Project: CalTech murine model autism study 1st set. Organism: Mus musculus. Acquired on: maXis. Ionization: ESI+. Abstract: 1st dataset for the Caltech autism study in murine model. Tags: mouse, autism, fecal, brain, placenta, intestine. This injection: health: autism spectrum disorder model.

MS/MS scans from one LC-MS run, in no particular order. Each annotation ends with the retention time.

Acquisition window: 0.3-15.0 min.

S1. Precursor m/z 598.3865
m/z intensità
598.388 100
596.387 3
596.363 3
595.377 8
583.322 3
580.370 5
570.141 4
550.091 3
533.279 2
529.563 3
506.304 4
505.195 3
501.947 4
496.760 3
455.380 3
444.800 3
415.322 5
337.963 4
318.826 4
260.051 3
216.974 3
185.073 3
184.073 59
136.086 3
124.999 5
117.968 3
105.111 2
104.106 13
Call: [M+H]+ of LPC 24:5, C32H56NO7P (rule-based lipid annotation). Retention 9.11 min.
Annotated peaks: 104.106: C5H14NO+; 117.968: C2HNO3P+; 124.999: C2H6O4P+; 580.370: C32H55NO6P+ loss of H2O; 598.388: C32H57NO7P+ (precursor)

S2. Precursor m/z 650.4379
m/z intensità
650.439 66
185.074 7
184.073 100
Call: Ion formula C33H65NO9P+; adduct and structure open. Class: Glycerophospholipids. Estimated probability 1.00. Retention 9.73 min.
Annotated peaks: 184.073: C5H15NO4P+; 650.439: C33H65NO9P+ (precursor)

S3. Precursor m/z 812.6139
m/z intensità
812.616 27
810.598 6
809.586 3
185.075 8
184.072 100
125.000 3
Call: PC 38:3, C46H86NO8P, [M+H]+; phosphatidylcholine by its class-specific fragments. Retention 11.75 min.
Annotated peaks: 184.072: C5H15NO4P+; 812.616: C46H87NO8P+ (precursor)

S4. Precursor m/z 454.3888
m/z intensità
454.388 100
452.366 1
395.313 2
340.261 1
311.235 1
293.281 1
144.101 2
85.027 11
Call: [M+H]+ of CAR 20:1, C27H51NO4 (rule-based lipid annotation). Retention 9.69 min.
Annotated peaks: 144.101: C7H14NO2+; 293.281: C20H37O+; 395.313: C24H43O4+ loss of C3H9N; 454.388: C27H52NO4+ (precursor)

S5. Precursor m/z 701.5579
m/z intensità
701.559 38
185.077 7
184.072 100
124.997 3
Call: [M+H]+ of SM 34:2;O2, C39H77N2O6P. Estimated probability 0.99. Retention 11.91 min.
Annotated peaks: 184.072: C5H15NO4P+; 701.559: C39H78N2O6P+ (precursor)

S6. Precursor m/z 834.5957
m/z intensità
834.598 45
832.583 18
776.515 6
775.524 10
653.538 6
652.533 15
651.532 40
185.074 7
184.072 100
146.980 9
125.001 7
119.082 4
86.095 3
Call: [M+H]+ of PC 40:6, C48H84NO8P. Estimated probability 0.92. Retention 11.85 min.
Annotated peaks: 184.072: C5H15NO4P+; 651.532: C43H71O4+; 775.524: C45H76O8P+ loss of C3H9N; 776.515: C44H75NO8P+ loss of C4H10; 834.598: C48H85NO8P+ (precursor)

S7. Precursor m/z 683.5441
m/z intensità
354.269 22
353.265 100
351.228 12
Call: Ion formula C38H76NaO8+; adduct and structure open. Estimated probability 0.95. Retention 10.27 min.

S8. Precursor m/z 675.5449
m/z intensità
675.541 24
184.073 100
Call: [M+H]+ of SM 32:1;O2, C37H75N2O6P (rule-based lipid annotation). Only the total of carbons and double bonds is known. Retention 11.79 min.
Annotated peaks: 184.073: C5H15NO4P+; 675.541: C37H76N2O6P+ (precursor)

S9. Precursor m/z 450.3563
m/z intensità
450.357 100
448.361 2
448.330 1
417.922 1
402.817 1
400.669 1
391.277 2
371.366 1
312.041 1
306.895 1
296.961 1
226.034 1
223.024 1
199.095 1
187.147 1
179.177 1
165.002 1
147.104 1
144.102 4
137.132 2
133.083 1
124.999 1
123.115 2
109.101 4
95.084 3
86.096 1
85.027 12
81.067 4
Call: Ion formula C27H48NO4+; adduct and structure open. Estimated probability 0.98. Retention 8.74 min.
Annotated peaks: 85.027: C4H5O2+; 86.096: C5H12N+; 95.084: C7H11+; 109.101: C8H13+; 123.115: C9H15+; 137.132: C10H17+; 144.102: C7H14NO2+; 187.147: C14H19+; 199.095: C10H15O4+; 450.357: C27H48NO4+ (precursor)

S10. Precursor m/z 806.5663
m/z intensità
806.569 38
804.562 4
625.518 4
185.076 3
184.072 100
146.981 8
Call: Likely formula C46H80NO8P ([M+H]+, ion C46H81NO8P+). Class: Glycerophospholipids. Estimated probability 0.91. Retention 11.13 min.
Annotated peaks: 184.072: C5H15NO4P+; 806.569: C46H81NO8P+ (precursor)

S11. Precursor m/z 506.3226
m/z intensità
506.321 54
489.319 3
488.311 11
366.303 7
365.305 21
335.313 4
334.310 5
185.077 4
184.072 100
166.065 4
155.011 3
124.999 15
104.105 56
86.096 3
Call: Ion formula C25H49NO7P+; adduct and structure open. Class: Glycerophospholipids. Estimated probability 0.99. Retention 8.82 min.
Annotated peaks: 104.105: C5H14NO+; 124.999: C2H6O4P+; 184.072: C5H15NO4P+; 334.310: C22H40NO+; 488.311: C25H47NO6P+ loss of H2O; 506.321: C25H49NO7P+ (precursor)

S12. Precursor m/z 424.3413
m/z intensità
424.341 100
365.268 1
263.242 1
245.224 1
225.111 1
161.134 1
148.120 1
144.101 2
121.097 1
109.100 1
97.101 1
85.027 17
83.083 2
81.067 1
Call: Ion formula C25H46NO4+; adduct and structure open. Class: Fatty Acyls. Estimated probability 1.00. Retention 8.51 min.
Annotated peaks: 85.027: C4H5O2+; 144.101: C7H14NO2+; 245.224: C18H29+; 365.268: C22H37O4+ loss of C3H9N; 424.341: C25H46NO4+ (precursor)

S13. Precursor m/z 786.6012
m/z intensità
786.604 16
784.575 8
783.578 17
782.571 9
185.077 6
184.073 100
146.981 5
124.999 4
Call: Ion formula C44H85NO8P+; adduct and structure open. Class: Glycerophospholipids. Estimated probability 1.00. Retention 12.41 min.
Annotated peaks: 124.999: C2H6O4P+; 184.073: C5H15NO4P+; 786.604: C44H85NO8P+ (precursor)

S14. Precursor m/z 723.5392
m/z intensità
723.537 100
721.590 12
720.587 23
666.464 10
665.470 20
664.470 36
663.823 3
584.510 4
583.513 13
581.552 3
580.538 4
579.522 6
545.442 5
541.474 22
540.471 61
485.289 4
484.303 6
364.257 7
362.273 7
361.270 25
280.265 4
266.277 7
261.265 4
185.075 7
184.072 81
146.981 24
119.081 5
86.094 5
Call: Ion formula C39H77N2NaO6P+; adduct and structure open. Estimated probability 0.94. Retention 11.95 min.
Annotated peaks: 146.981: C2H5NaO4P+; 580.538: C38H71NNaO+; 723.537: C39H77N2NaO6P+ (precursor)

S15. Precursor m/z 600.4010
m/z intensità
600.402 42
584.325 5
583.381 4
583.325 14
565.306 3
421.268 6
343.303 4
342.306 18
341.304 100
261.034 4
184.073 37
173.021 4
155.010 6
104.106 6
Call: Lipid: LPC 24:4 (C32H58NO7P, [M+H]+). Retention 9.42 min.
Annotated peaks: 104.106: C5H14NO+; 155.010: C3H8O5P+; 173.021: C3H10O6P+; 184.073: C5H15NO4P+; 341.304: C21H41O3+; 421.268: C21H42O6P+; 600.402: C32H59NO7P+ (precursor)

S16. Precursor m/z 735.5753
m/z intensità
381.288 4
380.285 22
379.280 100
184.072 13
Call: Ion formula C42H80NaO8+; adduct and structure open. Class: Glycerolipids. Estimated probability 0.95. Retention 10.44 min.
Annotated peaks: 184.072: C9H12O4+•
